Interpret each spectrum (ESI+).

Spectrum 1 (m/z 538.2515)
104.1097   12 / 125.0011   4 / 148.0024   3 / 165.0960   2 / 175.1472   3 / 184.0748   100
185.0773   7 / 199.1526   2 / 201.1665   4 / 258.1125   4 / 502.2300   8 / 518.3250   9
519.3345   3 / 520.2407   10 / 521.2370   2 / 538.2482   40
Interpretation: Level 4: C27H32FN7O4 | [M+H]+. RT = 286 s.
Peak assignments: 520.2407 C27H31FN7O3+ loss of H2O | 201.1665 C12H22FO+

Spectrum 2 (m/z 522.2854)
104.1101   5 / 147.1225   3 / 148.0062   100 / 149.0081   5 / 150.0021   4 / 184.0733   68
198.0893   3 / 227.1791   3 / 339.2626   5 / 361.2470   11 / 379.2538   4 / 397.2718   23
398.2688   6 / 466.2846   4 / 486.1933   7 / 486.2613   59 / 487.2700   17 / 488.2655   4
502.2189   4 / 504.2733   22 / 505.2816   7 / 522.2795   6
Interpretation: Tentative: Taurodeoxycholic acid (C26H45NO6S, [M+Na]+), CC(CCC(=O)NCCS(=O)(=O)O)C1CCC2C3CCC4CC(O)CCC4(C)C3CC(O)C12C, or a close isomer. The isomer Taurochenodeoxycholic acid (CC(CCC(=O)NCCS(=O)(=O)O)C1CCC2C3C(O)CC4CC(O)CCC4(C)C3CCC12C) fits about as well. Class: Steroids and steroid derivatives. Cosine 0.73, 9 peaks. RT = 288 s.
Peak assignments: 522.2795 C26H45NNaO6S+ precursor | 504.2733 C26H43NNaO5S+ loss of H2O | 148.0062 C4H6NO3S+

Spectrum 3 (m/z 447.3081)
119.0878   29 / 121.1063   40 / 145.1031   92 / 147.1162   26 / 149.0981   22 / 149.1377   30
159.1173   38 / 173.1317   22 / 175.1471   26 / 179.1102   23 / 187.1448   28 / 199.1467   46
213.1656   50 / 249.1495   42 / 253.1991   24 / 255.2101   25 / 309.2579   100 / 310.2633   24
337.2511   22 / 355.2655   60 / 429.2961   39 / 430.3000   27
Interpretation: Ion formula C27H43O5+; adduct and structure open. Class: Steroids and steroid derivatives. RT = 289 s.
Chance of each structure for C27H42O5 [M+H]+: COC(=O)CCC(C)C1CCC2C3CCC4CC(OC(C)=O)CCC4(C)C3CC(=O)C12C (39%) | COC(=O)CCC(C)C1CCC2C3CC(=O)C4CC(OC(C)=O)CCC4(C)C3CCC12C (7%) | not listed (54%)
Peak assignments: 429.2961 C27H41O4+ loss of H2O | 355.2655 C24H35O2+ loss of C3H8O3 | 337.2511 C24H33O+ | 309.2579 C23H33+ | 255.2101 C19H27+ | 249.1495 C15H21O3+ | 213.1656 C16H21+ | 199.1467 C15H19+ | 175.1471 C13H19+ | 173.1317 C13H17+ | 159.1173 C12H15+ | 147.1162 C11H15+

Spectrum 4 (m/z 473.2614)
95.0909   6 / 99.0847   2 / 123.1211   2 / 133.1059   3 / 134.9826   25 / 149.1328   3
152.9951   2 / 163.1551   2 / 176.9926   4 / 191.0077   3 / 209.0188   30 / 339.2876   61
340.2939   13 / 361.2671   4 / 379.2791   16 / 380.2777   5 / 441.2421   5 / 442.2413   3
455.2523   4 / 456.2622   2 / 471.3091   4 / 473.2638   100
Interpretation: Ion formula C22H43NaO7P+; adduct and structure open. RT = 425 s.
Peak assignments: 473.2638 C22H43NaO7P+ precursor | 455.2523 C22H41NaO6P+ loss of H2O | 379.2791 C21H40NaO4+ loss of CH3O3P | 361.2671 C21H38NaO3+ | 191.0077 C4H9NaO5P+ | 149.1328 C11H17+

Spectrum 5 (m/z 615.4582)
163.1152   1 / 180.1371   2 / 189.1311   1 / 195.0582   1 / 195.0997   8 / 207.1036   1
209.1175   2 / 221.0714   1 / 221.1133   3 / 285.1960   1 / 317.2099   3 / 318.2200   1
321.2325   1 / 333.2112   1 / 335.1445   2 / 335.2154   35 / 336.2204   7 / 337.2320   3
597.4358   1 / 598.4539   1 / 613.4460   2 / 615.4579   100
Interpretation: Ion C36H64NaO6+, likely [M+Na]+ of C36H64O6; structure open. Class: Fatty Acyls. RT = 496 s.
Peak assignments: 615.4579 C36H64NaO6+ precursor | 337.2320 C18H34NaO4+ | 335.2154 C18H32NaO4+ | 221.1133 C11H18NaO3+ | 209.1175 C12H17O3+

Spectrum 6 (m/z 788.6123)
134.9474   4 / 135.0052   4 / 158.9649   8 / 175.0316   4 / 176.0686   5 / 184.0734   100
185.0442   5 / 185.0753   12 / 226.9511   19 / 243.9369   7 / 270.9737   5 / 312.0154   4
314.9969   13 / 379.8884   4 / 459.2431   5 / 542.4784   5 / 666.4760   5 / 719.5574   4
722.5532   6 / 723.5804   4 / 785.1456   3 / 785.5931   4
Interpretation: Ion C44H87NO8P+, likely [M+H]+ of C44H86NO8P; structure open. Class: Glycerophospholipids. RT = 680 s.
Peak assignments: 722.5532 C42H77NO6P+ loss of C2H10O2 | 719.5574 C40H80O8P+ loss of C4H7N | 542.4784 C32H64NO5+ | 185.0442 C8H9O5+ | 176.0686 C10H10NO2+

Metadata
Source given for the study: animalia
MS platform: maXis
Preparation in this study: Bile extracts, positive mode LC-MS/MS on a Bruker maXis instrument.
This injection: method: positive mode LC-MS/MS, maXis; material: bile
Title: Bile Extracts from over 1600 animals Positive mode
